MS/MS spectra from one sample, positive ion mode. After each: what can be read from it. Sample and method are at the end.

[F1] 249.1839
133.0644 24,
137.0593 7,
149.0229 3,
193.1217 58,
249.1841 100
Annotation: Composition C16H25O2+; not identified further. Retention time: 310 s.

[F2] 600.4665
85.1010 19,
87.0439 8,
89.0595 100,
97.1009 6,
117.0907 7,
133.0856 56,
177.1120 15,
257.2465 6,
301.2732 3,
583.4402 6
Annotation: Fragments: 133.0856 C6H13O3+, 89.0595 C4H9O2+. C30H66NO10+; most likely C30H62O10 as [M+NH4]+. No structure assigned. Class: Organooxygen compounds. Retention time: 345 s.
Structure candidates for C30H62O10 [M+NH4]+, most likely first: 51% CCCCCCCCCCOCC(C)OCC(C)OCCOCCOCCOCCOCCOCCOCCO; 3% Polidocanol, CCCCCCCCCCCCOCCOCCOCCOCCOCCOCCOCCOCCOCCO; 46% something else

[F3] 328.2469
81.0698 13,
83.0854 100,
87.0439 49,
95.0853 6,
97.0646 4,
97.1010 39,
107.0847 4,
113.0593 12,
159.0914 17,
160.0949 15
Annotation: Fragments: 113.0593 C6H9O2+, 97.1010 C7H13+, 95.0853 C7H11+, 87.0439 C4H7O2+, 83.0854 C6H11+, 81.0698 C6H9+. C18H34NO4+; most likely C18H30O4 as [M+NH4]+. No structure assigned. Retention time: 387 s.
Structure candidates for C18H30O4 [M+NH4]+, most likely first: 34% 10-(2-methylprop-2-enoyloxy)decyl 2-methylprop-2-enoate, C=C(C)C(=O)OCCCCCCCCCCOC(=O)C(=C)C; 3% C=C(C)C(=O)OCC(CCC)(CCCC)COC(=O)C(=C)C; 3% 9-(2-methylprop-2-enoyloxy)decyl 2-methylprop-2-enoate, C=C(C)C(=O)OCCCCCCCCC(C)OC(=O)C(=C)C; 60% something else

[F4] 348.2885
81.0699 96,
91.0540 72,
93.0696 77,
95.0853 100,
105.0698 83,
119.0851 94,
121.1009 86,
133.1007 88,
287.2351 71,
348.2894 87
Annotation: Level 3: C22H37NO2 | [M+H]+ | NAE 20:4 or isomer. Double-bond position and branching are not determined. Class: N-acylethanolamine. Retention time: 341 s.

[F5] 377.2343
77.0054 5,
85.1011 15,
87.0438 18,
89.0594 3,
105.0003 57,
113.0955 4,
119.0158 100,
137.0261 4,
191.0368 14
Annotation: C19H37O5S+; most likely C19H36O5S as [M+H]+. No structure assigned. Class: Carboxylic acids and derivatives. Retention time: 348 s.

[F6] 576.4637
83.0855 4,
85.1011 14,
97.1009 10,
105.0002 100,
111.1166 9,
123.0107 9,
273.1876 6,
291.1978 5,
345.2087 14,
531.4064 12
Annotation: C32H66NO5S+; most likely C32H62O5S as [M+NH4]+. No structure assigned. Class: Carboxylic acids and derivatives. Retention time: 470 s.

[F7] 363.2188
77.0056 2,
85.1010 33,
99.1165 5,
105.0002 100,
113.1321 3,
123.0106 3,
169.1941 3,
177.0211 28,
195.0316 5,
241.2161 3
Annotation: C18H35O5S+; most likely C18H34O5S as [M+H]+. No structure assigned. Class: Carboxylic acids and derivatives. Retention time: 318 s.
Structure candidates for C18H34O5S [M+H]+, most likely first: 12% CCCCCCCCCCCCOC(=O)CCS(=O)CCC(=O)O (in silico); 88% something else

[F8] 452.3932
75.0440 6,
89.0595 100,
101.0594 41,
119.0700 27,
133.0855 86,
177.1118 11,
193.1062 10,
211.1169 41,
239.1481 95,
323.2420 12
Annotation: C24H54NO6+; most likely C24H50O6 as [M+NH4]+. No structure assigned. Class: Organooxygen compounds. Retention time: 383 s.
Structure candidates for C24H50O6 [M+NH4]+, most likely first: 30% CCCCCCCCCCCCCCOCCOCCOCCOCCOCCO; 6% CCCCCCCCCCCCC(C)OCCOCCOCCOCCOCCO (in silico); 3% CCCCCCCCCCCC(CC)OCCOCCOCCOCCOCCO (in silico); 61% something else

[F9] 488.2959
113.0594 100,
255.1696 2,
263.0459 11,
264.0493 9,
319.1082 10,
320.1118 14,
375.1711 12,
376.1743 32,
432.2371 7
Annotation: No confident match or formula. Retention time: 381 s.

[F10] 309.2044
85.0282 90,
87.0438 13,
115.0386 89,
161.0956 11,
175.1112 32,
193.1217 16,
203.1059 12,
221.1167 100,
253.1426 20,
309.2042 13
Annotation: Main product ions: 253.1426 C14H21O4+, 221.1167 C13H17O3+, 193.1217 C12H17O2+, 175.1112 C12H15O+, 115.0386 C5H7O3+, 85.0282 C4H5O2+. Composition C18H29O4+; not identified further. Retention time: 308 s.

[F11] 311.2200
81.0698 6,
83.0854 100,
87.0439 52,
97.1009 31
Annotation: Ion formula probably C18H31O4+. Retention time: 385 s.

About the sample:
Source: Homo sapiens
Acquired on: Q Exactive
Clinical group: no disease reported
Method: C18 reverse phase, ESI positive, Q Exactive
Extract: methanol-water (1:1)
Material: tooth powder
Dataset: phase2 1000 teeth
Keywords: Teeth, Stains
